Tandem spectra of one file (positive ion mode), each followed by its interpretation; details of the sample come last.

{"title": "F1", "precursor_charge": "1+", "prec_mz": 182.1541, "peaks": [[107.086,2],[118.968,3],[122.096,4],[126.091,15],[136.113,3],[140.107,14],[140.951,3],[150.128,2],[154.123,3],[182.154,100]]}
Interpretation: The ion is C11H20NO+. (p = 1.00). RT = 606 s.
Peaks: m/z 182.154 precursor; m/z 154.123 C9H16NO+ (C2H4 lost); m/z 150.128 C10H16N+ (CH4O lost); m/z 140.107 C8H14NO+ (C3H6 lost); m/z 136.113 C9H14N+ (C2H6O lost); m/z 126.091 C7H12NO+ (C4H8 lost); m/z 122.096 C8H12N+ (C3H8O lost); m/z 107.086 C8H11+ (C3H9NO lost)

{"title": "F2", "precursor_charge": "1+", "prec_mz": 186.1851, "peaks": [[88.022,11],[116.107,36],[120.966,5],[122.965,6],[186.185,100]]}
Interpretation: C11H24NO+; most likely C11H23NO as [M+H]+. No structure assigned. (p = 0.92). RT = 628 s.
Peaks: m/z 186.185 precursor; m/z 116.107 C6H14NO+ (C5H10 lost)

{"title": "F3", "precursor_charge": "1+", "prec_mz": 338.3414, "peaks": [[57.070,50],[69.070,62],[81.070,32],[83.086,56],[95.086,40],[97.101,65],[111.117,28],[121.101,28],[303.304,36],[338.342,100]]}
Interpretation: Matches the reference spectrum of FA 22:1 amide: C22H43NO, ion [M+H]+. Belongs to fatty acid amide. RT = 644 s.
Peaks: m/z 338.342 precursor; m/z 303.304 C22H39+ (H2O + NH3 lost); m/z 121.101 C9H13+; m/z 111.117 C8H15+; m/z 97.101 C7H13+; m/z 95.086 C7H11+; m/z 83.086 C6H11+; m/z 81.070 C6H9+; m/z 69.070 C5H9+; m/z 57.070 C4H9+

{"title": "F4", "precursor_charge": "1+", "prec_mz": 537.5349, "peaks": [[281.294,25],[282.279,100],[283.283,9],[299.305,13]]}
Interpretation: C34H69N2O2+; most likely C34H68N2O2 as [M+H]+. No structure assigned. Class: Fatty Acyls. (p = 1.00). RT = 776 s.
Chance of each structure for C34H68N2O2 [M+H]+: 54% N-[2-(hexadecanoylamino)ethyl]hexadecanamide, CCCCCCCCCCCCCCCC(=O)NCCNC(=O)CCCCCCCCCCCCCCC; 46% not listed
Peaks: m/z 299.305 C18H39N2O+; m/z 282.279 C18H36NO+; m/z 281.294 C18H37N2+

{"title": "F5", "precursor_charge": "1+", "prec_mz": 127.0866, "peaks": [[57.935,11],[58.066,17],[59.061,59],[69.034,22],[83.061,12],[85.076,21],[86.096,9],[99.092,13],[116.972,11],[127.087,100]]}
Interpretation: C6H11N2O+; most likely C6H10N2O as [M+H]+. No structure assigned. (p = 0.90). RT = 829 s.
Chance of each structure for C6H10N2O [M+H]+: 16% 2,4-dimethyl-4,5-dihydro-1H-pyrimidin-6-one, CC1=NC(C)CC(=O)N1; 6% 2-methyl-1,4,5,6-tetrahydro-1,3-diazepin-7-one, CC1=NCCCC(=O)N1; 78% not listed
Peaks: m/z 127.087 precursor; m/z 99.092 C5H11N2+ (CO lost); m/z 85.076 C4H9N2+ (C2H2O lost); m/z 83.061 C4H7N2+ (C2H4O lost); m/z 69.034 C4H5O+ (C2H6N2 lost); m/z 59.061 C2H7N2+ (C4H4O lost); m/z 58.066 C3H8N+ (C3H3NO lost)

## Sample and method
MS platform: Q Exactive
Sample: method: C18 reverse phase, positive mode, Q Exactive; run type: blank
Data set: ONR Primary - Stool
Keywords: GNPS, stool, sleep, metabolomics
